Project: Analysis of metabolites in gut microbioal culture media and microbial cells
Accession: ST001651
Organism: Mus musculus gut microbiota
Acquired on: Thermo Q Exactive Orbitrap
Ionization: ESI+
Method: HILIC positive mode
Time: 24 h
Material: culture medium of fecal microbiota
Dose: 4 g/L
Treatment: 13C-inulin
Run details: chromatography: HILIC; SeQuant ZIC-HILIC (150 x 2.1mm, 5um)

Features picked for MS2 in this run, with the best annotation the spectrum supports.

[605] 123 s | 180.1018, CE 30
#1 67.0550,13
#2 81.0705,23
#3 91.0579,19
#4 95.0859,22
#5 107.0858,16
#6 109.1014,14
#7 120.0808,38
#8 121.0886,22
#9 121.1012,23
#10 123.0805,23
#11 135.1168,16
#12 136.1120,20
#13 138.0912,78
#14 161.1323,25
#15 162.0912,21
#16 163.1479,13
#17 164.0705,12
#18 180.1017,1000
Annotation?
Ion formula C10H14NO2+; adduct and structure open. Estimated probability 1.00.
Peaks: m/z 180.1017 precursor; m/z 164.0705 C9H10NO2+ (CH4 lost); m/z 162.0912 C10H12NO+ (H2O lost); m/z 138.0912 C8H12NO+ (C2H2O lost); m/z 136.1120 C9H14N+ (CO2 lost); m/z 123.0805 C8H11O+ (C2H3NO lost); m/z 121.1012 C9H13+ (CHNO2 lost); m/z 121.0886 C8H11N+•; m/z 120.0808 C8H10N+ (C2H4O2 lost); m/z 109.1014 C8H13+ (C2HNO2 lost); m/z 107.0858 C8H11+ (C2H3NO2 lost); m/z 95.0859 C7H11+ (C3H3NO2 lost); m/z 81.0705 C6H9+ (C4H5NO2 lost); m/z 67.0550 C5H7+

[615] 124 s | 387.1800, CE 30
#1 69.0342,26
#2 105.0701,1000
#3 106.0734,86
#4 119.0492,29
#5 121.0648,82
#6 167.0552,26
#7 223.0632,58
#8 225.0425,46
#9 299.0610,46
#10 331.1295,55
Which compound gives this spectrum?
Likely formula C22H26O6 ([M+H]+, ion C22H27O6+). Estimated probability 0.90.
Possible structures for C22H26O6 [M+H]+ (probability): Cc1ccc(C2OC3COC(c4ccc(C)cc4)OC3C(C(O)CO)O2)cc1: 51%; Cc1ccc(C2OCC(C3OC(c4ccc(C)cc4)OC3C(O)CO)O2)cc1: 5%; Cc1ccc(C2OCC(C(O)C(O)C3COC(c4ccc(C)cc4)O3)O2)cc1: 4%; not listed: 40%
Peaks: m/z 121.0648 C8H9O+; m/z 105.0701 C8H9+

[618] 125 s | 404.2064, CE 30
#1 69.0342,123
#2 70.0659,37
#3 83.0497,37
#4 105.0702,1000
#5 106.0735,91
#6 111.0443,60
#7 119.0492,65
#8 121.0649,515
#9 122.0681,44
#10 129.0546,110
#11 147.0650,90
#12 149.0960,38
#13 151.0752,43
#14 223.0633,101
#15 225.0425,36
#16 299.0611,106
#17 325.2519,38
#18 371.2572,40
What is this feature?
Likely formula C22H26O6 ([M+NH4]+, ion C22H30NO6+). Estimated probability 0.94.
Possible structures for C22H26O6 [M+NH4]+ (probability): Cc1ccc(C2OC3COC(c4ccc(C)cc4)OC3C(C(O)CO)O2)cc1: 47%; Cc1ccc(C2OCC(C(O)C(O)C3COC(c4ccc(C)cc4)O3)O2)cc1: 9%; Cc1ccccc1C1OC2COC(c3ccccc3C)OC2C(C(O)CO)O1: 4%; Cc1ccc(C2OCC(C3OC(c4ccc(C)cc4)OC3C(O)CO)O2)cc1: 3%; not listed: 37%
Peaks: m/z 151.0752 C9H11O2+; m/z 147.0650 C6H11O4+; m/z 129.0546 C6H9O3+; m/z 121.0649 C8H9O+; m/z 119.0492 C8H7O+; m/z 111.0443 C6H7O2+; m/z 105.0702 C8H9+; m/z 69.0342 C4H5O+

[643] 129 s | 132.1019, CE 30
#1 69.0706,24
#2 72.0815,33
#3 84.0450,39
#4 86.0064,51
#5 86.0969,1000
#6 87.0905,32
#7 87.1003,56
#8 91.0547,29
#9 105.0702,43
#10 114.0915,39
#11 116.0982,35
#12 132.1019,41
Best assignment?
Likely formula C6H13NO2 ([M+H]+, ion C6H14NO2+). Likely class: Carboxylic acids and derivatives. Estimated probability 0.93.
Possible structures for C6H13NO2 [M+H]+ (probability): Leucine, CC(C)CC(N)C(=O)O: 15%; Isoleucine, CCC(C)C(N)C(=O)O: 5%; not listed: 80%
Peaks: m/z 132.1019 precursor; m/z 86.0969 C5H12N+ (CH2O2 lost)

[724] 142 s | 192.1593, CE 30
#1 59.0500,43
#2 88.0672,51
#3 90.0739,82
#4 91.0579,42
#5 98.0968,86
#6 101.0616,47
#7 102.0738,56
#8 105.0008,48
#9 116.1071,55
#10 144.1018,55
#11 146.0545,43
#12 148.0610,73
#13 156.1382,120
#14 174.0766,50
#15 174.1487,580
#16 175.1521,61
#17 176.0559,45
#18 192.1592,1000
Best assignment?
Ion formula C9H22NO3+; adduct and structure open. Estimated probability 1.00.
Possible structures for C9H21NO3 [M+H]+ (probability): Triisopropanolamine, CC(O)CN(CC(C)O)CC(C)O: 30%; not listed: 70%
Peaks: m/z 192.1592 precursor; m/z 174.1487 C9H20NO2+ (H2O lost); m/z 156.1382 C9H18NO+ (2 H2O lost); m/z 144.1018 C7H14NO2+ (C2H8O lost); m/z 116.1071 C6H14NO+ (C3H8O2 lost); m/z 98.0968 C6H12N+ (C3H10O3 lost); m/z 59.0500 C3H7O+

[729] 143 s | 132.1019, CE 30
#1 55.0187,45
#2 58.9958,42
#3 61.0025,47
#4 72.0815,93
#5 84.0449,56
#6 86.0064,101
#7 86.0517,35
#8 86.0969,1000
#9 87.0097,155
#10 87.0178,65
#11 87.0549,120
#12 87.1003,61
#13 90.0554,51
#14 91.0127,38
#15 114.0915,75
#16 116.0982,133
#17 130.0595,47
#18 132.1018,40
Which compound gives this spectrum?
Ion formula C6H14NO2+; adduct and structure open. Possibly formed in the source. Estimated probability 1.00.
Peaks: m/z 132.1018 precursor; m/z 114.0915 C6H12NO+ (H2O lost); m/z 90.0554 C3H8NO2+ (C3H6 lost); m/z 86.0969 C5H12N+ (CH2O2 lost); m/z 84.0449 C4H6NO+ (C2H8O lost); m/z 72.0815 C4H10N+ (C2H4O2 lost); m/z 55.0187 C3H3O+ (C3H11NO lost)

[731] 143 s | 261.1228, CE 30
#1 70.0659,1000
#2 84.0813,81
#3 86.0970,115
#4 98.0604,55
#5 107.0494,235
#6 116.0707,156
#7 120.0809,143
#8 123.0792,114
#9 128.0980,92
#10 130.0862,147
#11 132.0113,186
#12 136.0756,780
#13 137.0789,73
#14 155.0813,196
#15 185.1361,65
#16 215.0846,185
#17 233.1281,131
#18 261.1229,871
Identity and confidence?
Formula C14H16N2O3, ion [M+H]+. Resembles cyclo(tyrosyl-prolyl) (O=C1C(Cc2ccc(O)cc2)N=C(O)C2CCCN12) but not peak for peak; possibly an isomer.
Peaks: m/z 261.1229 precursor; m/z 233.1281 C13H17N2O2+ (CO lost); m/z 155.0813 C7H11N2O2+; m/z 136.0756 C8H10NO+; m/z 107.0494 C7H7O+; m/z 98.0604 C5H8NO+; m/z 70.0659 C4H8N+

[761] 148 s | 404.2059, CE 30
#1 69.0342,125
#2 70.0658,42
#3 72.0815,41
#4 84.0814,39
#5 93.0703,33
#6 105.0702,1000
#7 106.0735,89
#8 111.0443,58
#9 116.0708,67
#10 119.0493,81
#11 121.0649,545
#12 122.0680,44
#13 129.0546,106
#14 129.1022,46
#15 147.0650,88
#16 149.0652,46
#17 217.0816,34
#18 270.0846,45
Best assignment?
Likely formula C22H26O6 ([M+NH4]+, ion C22H30NO6+). Estimated probability 0.95.
Possible structures for C22H26O6 [M+NH4]+ (probability): Cc1ccc(C2OC3COC(c4ccc(C)cc4)OC3C(C(O)CO)O2)cc1: 47%; Cc1ccc(C2OCC(C(O)C(O)C3COC(c4ccc(C)cc4)O3)O2)cc1: 9%; Cc1ccccc1C1OC2COC(c3ccccc3C)OC2C(C(O)CO)O1: 4%; Cc1ccc(C2OCC(C3OC(c4ccc(C)cc4)OC3C(O)CO)O2)cc1: 3%; not listed: 37%
Peaks: m/z 147.0650 C6H11O4+; m/z 129.0546 C6H9O3+; m/z 121.0649 C8H9O+; m/z 119.0493 C8H7O+; m/z 111.0443 C6H7O2+; m/z 105.0702 C8H9+; m/z 69.0342 C4H5O+

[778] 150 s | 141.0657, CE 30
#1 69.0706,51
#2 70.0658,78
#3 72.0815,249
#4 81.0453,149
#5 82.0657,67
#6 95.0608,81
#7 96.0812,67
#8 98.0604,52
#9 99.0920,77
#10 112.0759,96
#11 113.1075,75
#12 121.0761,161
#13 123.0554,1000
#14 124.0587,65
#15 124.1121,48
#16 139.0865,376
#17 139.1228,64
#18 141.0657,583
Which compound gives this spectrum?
Likely formula C6H8N2O2 ([M+H]+, ion C6H9N2O2+). Estimated probability 0.99.
Possible structures for C6H8N2O2 [M+H]+ (probability): imidazole propionate, O=C(O)CCc1c[nH]cn1: 24%; not listed: 76%
Peaks: m/z 141.0657 precursor; m/z 123.0554 C6H7N2O+ (H2O lost); m/z 98.0604 C5H8NO+ (HNCO lost); m/z 95.0608 C5H7N2+ (CH2O2 lost); m/z 82.0657 C5H8N+ (CHNO2 lost); m/z 81.0453 C4H5N2+ (C2H4O2 lost); m/z 70.0658 C4H8N+ (C2HNO2 lost); m/z 69.0706 C5H9+ (CN2O2 lost)

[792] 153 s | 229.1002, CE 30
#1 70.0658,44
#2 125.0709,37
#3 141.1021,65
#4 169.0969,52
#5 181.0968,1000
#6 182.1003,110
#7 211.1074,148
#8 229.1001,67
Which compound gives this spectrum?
Likely formula C10H16N2O2S ([M+H]+, ion C10H17N2O2S+). Likely class: Carboxylic acids and derivatives. Estimated probability 0.99.
Possible structures for C10H16N2O2S [M+H]+ (probability): cyclo(methionylpropyl), CSCCC1NC(=O)C2CCCN2C1=O: 31%; not listed: 69%
Peaks: m/z 229.1001 precursor; m/z 181.0968 C9H13N2O2+ (CH4S lost); m/z 169.0969 C8H13N2O2+ (C2H4S lost); m/z 141.1021 C7H13N2O+ (C3H4OS lost); m/z 70.0658 C4H8N+

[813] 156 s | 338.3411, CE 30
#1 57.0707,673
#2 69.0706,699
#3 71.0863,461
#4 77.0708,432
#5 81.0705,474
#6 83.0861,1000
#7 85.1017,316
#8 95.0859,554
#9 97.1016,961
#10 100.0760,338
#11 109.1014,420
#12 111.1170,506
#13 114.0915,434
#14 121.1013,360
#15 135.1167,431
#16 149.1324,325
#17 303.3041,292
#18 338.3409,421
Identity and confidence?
C22H43NO, seen as [M+H]+: FA 22:1 amide.
Peaks: m/z 338.3409 precursor; m/z 303.3041 C22H39+ (H2O + NH3 lost); m/z 149.1324 C11H17+; m/z 135.1167 C10H15+; m/z 121.1013 C9H13+; m/z 114.0915 C6H12NO+; m/z 111.1170 C8H15+; m/z 109.1014 C8H13+; m/z 100.0760 C5H10NO+; m/z 97.1016 C7H13+; m/z 95.0859 C7H11+; m/z 85.1017 C6H13+; m/z 83.0861 C6H11+; m/z 81.0705 C6H9+; m/z 71.0863 C5H11+; m/z 69.0706 C5H9+; m/z 57.0707 C4H9+

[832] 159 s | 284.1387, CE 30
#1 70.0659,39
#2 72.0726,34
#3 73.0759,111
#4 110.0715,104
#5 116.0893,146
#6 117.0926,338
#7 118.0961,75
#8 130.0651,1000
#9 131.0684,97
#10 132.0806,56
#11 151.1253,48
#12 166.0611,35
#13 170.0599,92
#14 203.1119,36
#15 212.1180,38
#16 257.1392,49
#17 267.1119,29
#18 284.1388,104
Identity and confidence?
[M+H]+ of C16H17N3O2: cyclo(L-Trp-L-Pro), O=C1NC(Cc2c[nH]c3ccccc23)C(=O)N2CCCC12, or an isomer much like it. Likely class: Carboxylic acids and derivatives. Estimated probability 0.98.
Possible structures for C16H17N3O2 [M+H]+ (probability): cyclo(L-Trp-L-Pro), O=C1NC(Cc2c[nH]c3ccccc23)C(=O)N2CCCC12: 98%; not listed: 2%
Peaks: m/z 284.1388 precursor; m/z 170.0599 C11H8NO+; m/z 132.0806 C9H10N+; m/z 130.0651 C9H8N+; m/z 110.0715 C5H8N3+; m/z 73.0759 C3H9N2+

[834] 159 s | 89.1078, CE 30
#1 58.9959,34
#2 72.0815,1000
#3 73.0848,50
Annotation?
Ion formula C4H13N2+; adduct and structure open. Likely class: Organonitrogen compounds. Possibly formed in the source. Estimated probability 0.91.
Peaks: m/z 72.0815 C4H10N+ (NH3 lost)

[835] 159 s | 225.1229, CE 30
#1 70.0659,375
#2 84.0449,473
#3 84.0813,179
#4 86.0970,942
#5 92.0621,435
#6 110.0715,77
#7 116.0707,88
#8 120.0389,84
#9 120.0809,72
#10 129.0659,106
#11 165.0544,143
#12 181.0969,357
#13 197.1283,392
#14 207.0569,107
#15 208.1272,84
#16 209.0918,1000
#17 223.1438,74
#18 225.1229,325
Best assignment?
Ion formula C11H17N2O3+; adduct and structure open. Estimated probability 0.99.
Peaks: m/z 225.1229 precursor; m/z 209.0918 C10H13N2O3+ (CH4 lost); m/z 197.1283 C10H17N2O2+ (CO lost); m/z 181.0969 C9H13N2O2+ (C2H4O lost); m/z 165.0544 C9H9O3+ (C2H8N2 lost); m/z 129.0659 C5H9N2O2+ (C6H8O lost); m/z 120.0809 C8H10N+; m/z 116.0707 C5H10NO2+; m/z 92.0621 C7H8+•; m/z 86.0970 C5H12N+; m/z 84.0813 C5H10N+; m/z 84.0449 C4H6NO+; m/z 70.0659 C4H8N+

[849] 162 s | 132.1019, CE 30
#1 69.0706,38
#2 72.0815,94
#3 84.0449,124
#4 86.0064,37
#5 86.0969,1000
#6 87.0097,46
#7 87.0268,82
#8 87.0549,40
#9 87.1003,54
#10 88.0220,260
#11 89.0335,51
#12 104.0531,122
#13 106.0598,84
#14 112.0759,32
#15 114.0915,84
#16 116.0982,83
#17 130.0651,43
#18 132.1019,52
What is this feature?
Ion formula C6H14NO2+; adduct and structure open. Estimated probability 1.00.
Possible structures for C6H13NO2 [M+H]+ (probability): Leucine, CC(C)CC(N)C(=O)O: 7%; Isoleucine, CCC(C)C(N)C(=O)O: 5%; 2-(propylamino)propanoic acid, CCCNC(C)C(=O)O: 4%; not listed: 84%
Peaks: m/z 132.1019 precursor; m/z 114.0915 C6H12NO+ (H2O lost); m/z 86.0969 C5H12N+ (CH2O2 lost); m/z 84.0449 C4H6NO+ (C2H8O lost); m/z 72.0815 C4H10N+ (C2H4O2 lost)

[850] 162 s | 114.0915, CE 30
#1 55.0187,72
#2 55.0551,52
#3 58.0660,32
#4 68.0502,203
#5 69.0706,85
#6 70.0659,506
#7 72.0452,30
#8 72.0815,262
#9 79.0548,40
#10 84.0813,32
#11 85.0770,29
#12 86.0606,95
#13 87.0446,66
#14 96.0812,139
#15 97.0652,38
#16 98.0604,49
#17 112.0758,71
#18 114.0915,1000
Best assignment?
Ion formula C6H12NO+; adduct and structure open. Estimated probability 1.00.
Peaks: m/z 114.0915 precursor; m/z 98.0604 C5H8NO+ (CH4 lost); m/z 97.0652 C6H9O+ (NH3 lost); m/z 96.0812 C6H10N+ (H2O lost); m/z 86.0606 C4H8NO+ (C2H4 lost); m/z 84.0813 C5H10N+ (CH2O lost); m/z 79.0548 C6H7+ (H2O + NH3 lost); m/z 72.0815 C4H10N+ (C2H2O lost); m/z 72.0452 C3H6NO+ (C3H6 lost); m/z 70.0659 C4H8N+ (C2H4O lost); m/z 69.0706 C5H9+ (CH3NO lost); m/z 68.0502 C4H6N+ (C2H6O lost); m/z 58.0660 C3H8N+ (C3H4O lost); m/z 55.0551 C4H7+ (C2H5NO lost); m/z 55.0187 C3H3O+ (C3H9N lost)

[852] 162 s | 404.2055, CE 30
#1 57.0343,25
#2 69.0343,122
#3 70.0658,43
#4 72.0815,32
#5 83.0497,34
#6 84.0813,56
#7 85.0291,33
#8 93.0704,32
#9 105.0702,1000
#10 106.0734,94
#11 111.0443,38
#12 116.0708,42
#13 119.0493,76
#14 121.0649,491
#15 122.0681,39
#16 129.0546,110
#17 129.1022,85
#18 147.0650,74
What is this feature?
Likely formula C22H26O6 ([M+NH4]+, ion C22H30NO6+). Estimated probability 0.95.
Possible structures for C22H26O6 [M+NH4]+ (probability): Cc1ccc(C2OC3COC(c4ccc(C)cc4)OC3C(C(O)CO)O2)cc1: 47%; Cc1ccc(C2OCC(C(O)C(O)C3COC(c4ccc(C)cc4)O3)O2)cc1: 9%; Cc1ccccc1C1OC2COC(c3ccccc3C)OC2C(C(O)CO)O1: 4%; Cc1ccc(C2OCC(C3OC(c4ccc(C)cc4)OC3C(O)CO)O2)cc1: 3%; not listed: 37%
Peaks: m/z 147.0650 C6H11O4+; m/z 129.0546 C6H9O3+; m/z 121.0649 C8H9O+; m/z 119.0493 C8H7O+; m/z 105.0702 C8H9+; m/z 69.0343 C4H5O+

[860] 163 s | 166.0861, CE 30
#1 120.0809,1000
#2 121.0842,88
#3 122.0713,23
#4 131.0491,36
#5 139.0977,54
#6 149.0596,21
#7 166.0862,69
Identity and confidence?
Phenylalanine, NC(Cc1ccccc1)C(=O)O; C9H11NO2, [M+H]+. No standard was run. Likely class: Carboxylic acids and derivatives. Estimated probability 0.93.
Possible structures for C9H11NO2 [M+H]+ (probability): Phenylalanine, NC(Cc1ccccc1)C(=O)O: 93%; not listed: 7%
Peaks: m/z 166.0862 precursor; m/z 120.0809 C8H10N+ phenylalanine immonium

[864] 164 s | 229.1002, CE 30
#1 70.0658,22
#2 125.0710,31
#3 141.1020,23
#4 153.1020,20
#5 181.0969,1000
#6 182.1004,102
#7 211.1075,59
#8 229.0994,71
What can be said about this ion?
Likely formula C10H16N2O2S ([M+H]+, ion C10H17N2O2S+). Estimated probability 0.99.
Possible structures for C10H16N2O2S [M+H]+ (probability): cyclo(methionylpropyl), CSCCC1NC(=O)C2CCCN2C1=O: 31%; not listed: 69%
Peaks: m/z 229.0994 precursor; m/z 181.0969 C9H13N2O2+ (CH4S lost)

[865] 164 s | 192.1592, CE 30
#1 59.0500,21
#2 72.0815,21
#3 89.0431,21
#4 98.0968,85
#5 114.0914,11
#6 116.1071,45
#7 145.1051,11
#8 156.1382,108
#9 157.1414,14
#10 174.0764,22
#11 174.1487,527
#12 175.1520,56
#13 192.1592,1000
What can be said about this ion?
Putatively Triisopropanolamine (C9H21NO3, [M+H]+): CC(O)CN(CC(C)O)CC(C)O.
Peaks: m/z 192.1592 precursor; m/z 174.1487 C9H20NO2+ (H2O lost); m/z 156.1382 C9H18NO+ (2 H2O lost); m/z 116.1071 C6H14NO+ (C3H8O2 lost); m/z 114.0914 C6H12NO+ (C3H10O2 lost); m/z 98.0968 C6H12N+ (C3H10O3 lost); m/z 59.0500 C3H7O+

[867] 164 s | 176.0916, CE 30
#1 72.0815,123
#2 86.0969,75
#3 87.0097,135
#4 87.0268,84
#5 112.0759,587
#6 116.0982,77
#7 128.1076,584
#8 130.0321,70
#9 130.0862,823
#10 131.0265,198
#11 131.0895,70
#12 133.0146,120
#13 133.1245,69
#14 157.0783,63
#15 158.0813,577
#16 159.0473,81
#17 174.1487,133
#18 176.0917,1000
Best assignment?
Likely formula C7H13NO4 ([M+H]+, ion C7H14NO4+). Likely class: Carboxylic acids and derivatives. Estimated probability 0.98.
Peaks: m/z 176.0917 precursor; m/z 158.0813 C7H12NO3+ (H2O lost); m/z 130.0862 C6H12NO2+ (CH2O2 lost); m/z 112.0759 C6H10NO+ (CH2O2 + H2O lost); m/z 86.0969 C5H12N+ (C2H2O4 lost); m/z 72.0815 C4H10N+

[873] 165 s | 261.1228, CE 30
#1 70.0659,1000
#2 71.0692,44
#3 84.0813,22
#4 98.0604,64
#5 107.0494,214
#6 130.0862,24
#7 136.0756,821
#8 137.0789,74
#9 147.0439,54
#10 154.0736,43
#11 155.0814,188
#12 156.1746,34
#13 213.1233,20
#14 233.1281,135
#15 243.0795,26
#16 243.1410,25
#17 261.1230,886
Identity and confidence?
C14H16N2O3, seen as [M+H]+. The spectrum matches cyclo(tyrosyl-prolyl), O=C1C(Cc2ccc(O)cc2)N=C(O)C2CCCN12 (MSI level 2). Stereochemistry is not determined. Belongs to Carboxylic acids and derivatives.
Peaks: m/z 261.1230 precursor; m/z 233.1281 C13H17N2O2+ (CO lost); m/z 155.0814 C7H11N2O2+ (piece *C1N=C(O)C2CCCN2C1=O); m/z 147.0439 C9H7O2+; m/z 136.0756 C8H10NO+ tyrosine immonium; m/z 107.0494 C7H7O+ hydroxybenzyl; m/z 98.0604 C5H8NO+; m/z 70.0659 C4H8N+ pyrrolinium (proline/pyrrolidine immonium)

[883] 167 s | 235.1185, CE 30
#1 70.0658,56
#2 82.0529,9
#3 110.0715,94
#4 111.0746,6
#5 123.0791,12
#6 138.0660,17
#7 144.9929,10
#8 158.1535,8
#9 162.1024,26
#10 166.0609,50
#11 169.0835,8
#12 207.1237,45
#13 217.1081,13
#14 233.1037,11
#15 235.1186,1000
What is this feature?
[M+H]+ of Cyclo(his-pro) (C11H14N4O2); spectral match. O=C1NC(Cc2cnc[nH]2)C(=O)N2CCCC12.
Peaks: m/z 235.1186 precursor; m/z 217.1081 C11H13N4O+ (H2O lost); m/z 207.1237 C10H15N4O+ (CO lost); m/z 166.0609 C7H8N3O2+ (C4H7N lost); m/z 162.1024 C9H12N3+ (C2H3NO2 lost); m/z 138.0660 C6H8N3O+ (C5H7NO lost); m/z 110.0715 C5H8N3+ histidine immonium; m/z 70.0658 C4H8N+ pyrrolinium (proline/pyrrolidine immonium)

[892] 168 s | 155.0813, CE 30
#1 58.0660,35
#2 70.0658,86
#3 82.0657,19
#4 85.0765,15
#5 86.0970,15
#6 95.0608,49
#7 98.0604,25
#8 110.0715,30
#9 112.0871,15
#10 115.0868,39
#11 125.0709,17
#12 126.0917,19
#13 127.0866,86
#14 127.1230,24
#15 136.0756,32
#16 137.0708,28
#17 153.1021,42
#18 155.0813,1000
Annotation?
Ion formula C7H11N2O2+; adduct and structure open. Estimated probability 1.00.
Peaks: m/z 155.0813 precursor; m/z 137.0708 C7H9N2O+ (H2O lost); m/z 127.0866 C6H11N2O+ (CO lost); m/z 125.0709 C6H9N2O+ (CH2O lost); m/z 98.0604 C5H8NO+ (C2H3NO lost); m/z 95.0608 C5H7N2+ (C2H4O2 lost); m/z 85.0765 C4H9N2+ (C3H2O2 lost); m/z 82.0657 C5H8N+ (C2H3NO2 lost); m/z 70.0658 C4H8N+ (C3H3NO2 lost); m/z 58.0660 C3H8N+ (C4H3NO2 lost)

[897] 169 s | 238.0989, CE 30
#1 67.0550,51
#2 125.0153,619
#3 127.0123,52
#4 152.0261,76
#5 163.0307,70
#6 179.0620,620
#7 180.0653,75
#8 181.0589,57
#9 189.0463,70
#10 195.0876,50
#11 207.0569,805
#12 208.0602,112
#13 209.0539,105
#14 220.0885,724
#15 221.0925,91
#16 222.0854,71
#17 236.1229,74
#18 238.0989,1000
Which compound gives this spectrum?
Ketamine, CNC1(c2ccccc2Cl)CCCCC1=O; C13H16ClNO, [M+H]+. No standard was run. Likely class: Benzene and substituted derivatives. Estimated probability 0.96.
Possible structures for C13H16ClNO [M+H]+ (probability): Ketamine, CNC1(c2ccccc2Cl)CCCCC1=O: 96%; not listed: 4%
Peaks: m/z 238.0989 precursor; m/z 220.0885 C13H15ClN+ (H2O lost); m/z 207.0569 C12H12ClO+ (CH5N lost); m/z 189.0463 C12H10Cl+ (CH7NO lost); m/z 179.0620 C11H12Cl+ (C2H5NO lost); m/z 163.0307 C10H8Cl+ (C3H9NO lost); m/z 152.0261 C8H7ClN+ (C5H10O lost); m/z 125.0153 C7H6Cl+ chlorobenzyl; m/z 67.0550 C5H7+

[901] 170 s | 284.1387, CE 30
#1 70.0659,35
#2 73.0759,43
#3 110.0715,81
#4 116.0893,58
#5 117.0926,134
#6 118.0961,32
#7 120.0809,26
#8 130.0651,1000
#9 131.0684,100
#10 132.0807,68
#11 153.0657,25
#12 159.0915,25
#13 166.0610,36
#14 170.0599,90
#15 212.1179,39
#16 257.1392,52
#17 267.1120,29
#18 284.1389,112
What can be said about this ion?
Level 3: C16H17N3O2 | [M+H]+ | cyclo(L-Trp-L-Pro) or isomer | O=C1NC(Cc2c[nH]c3ccccc23)C(=O)N2CCCC12.
Peaks: m/z 284.1389 precursor; m/z 170.0599 C11H8NO+; m/z 159.0915 C10H11N2+; m/z 153.0657 C7H9N2O2+; m/z 132.0807 C9H10N+; m/z 130.0651 C9H8N+

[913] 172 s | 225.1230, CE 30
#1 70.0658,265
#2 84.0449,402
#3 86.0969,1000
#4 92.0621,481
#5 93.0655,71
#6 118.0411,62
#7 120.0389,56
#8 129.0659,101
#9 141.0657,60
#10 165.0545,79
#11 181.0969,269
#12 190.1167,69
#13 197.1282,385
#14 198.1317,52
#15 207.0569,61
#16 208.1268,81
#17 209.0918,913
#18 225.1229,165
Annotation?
Ion formula C11H17N2O3+; adduct and structure open. Estimated probability 0.99.
Peaks: m/z 225.1229 precursor; m/z 209.0918 C10H13N2O3+ (CH4 lost); m/z 197.1282 C10H17N2O2+ (CO lost); m/z 181.0969 C9H13N2O2+ (C2H4O lost); m/z 165.0545 C9H9O3+ (C2H8N2 lost); m/z 141.0657 C6H9N2O2+ (C5H8O lost); m/z 129.0659 C5H9N2O2+ (C6H8O lost); m/z 92.0621 C7H8+•; m/z 86.0969 C5H12N+; m/z 84.0449 C4H6NO+; m/z 70.0658 C4H8N+

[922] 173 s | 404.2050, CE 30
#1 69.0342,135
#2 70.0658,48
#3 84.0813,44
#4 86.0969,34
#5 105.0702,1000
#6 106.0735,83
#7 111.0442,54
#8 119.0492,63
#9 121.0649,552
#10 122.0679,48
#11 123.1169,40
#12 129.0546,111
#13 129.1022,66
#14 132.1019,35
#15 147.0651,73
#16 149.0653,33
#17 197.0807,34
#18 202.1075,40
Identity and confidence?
Likely formula C22H26O6 ([M+NH4]+, ion C22H30NO6+). Estimated probability 0.94.
Possible structures for C22H26O6 [M+NH4]+ (probability): Cc1ccc(C2OC3COC(c4ccc(C)cc4)OC3C(C(O)CO)O2)cc1: 47%; Cc1ccc(C2OCC(C(O)C(O)C3COC(c4ccc(C)cc4)O3)O2)cc1: 9%; Cc1ccccc1C1OC2COC(c3ccccc3C)OC2C(C(O)CO)O1: 4%; Cc1ccc(C2OCC(C3OC(c4ccc(C)cc4)OC3C(O)CO)O2)cc1: 3%; not listed: 37%
Peaks: m/z 147.0651 C6H11O4+; m/z 129.0546 C6H9O3+; m/z 121.0649 C8H9O+; m/z 119.0492 C8H7O+; m/z 111.0442 C6H7O2+; m/z 105.0702 C8H9+; m/z 69.0342 C4H5O+

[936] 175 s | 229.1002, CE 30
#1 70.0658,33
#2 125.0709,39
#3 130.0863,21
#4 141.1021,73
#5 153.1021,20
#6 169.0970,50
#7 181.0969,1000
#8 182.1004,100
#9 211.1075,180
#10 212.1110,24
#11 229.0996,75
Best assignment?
Ion formula C10H17N2O2S+; adduct and structure open. Likely class: Carboxylic acids and derivatives. Estimated probability 1.00.
Peaks: m/z 229.0996 precursor; m/z 181.0969 C9H13N2O2+ (CH4S lost); m/z 169.0970 C8H13N2O2+ (C2H4S lost); m/z 141.1021 C7H13N2O+ (C3H4OS lost)
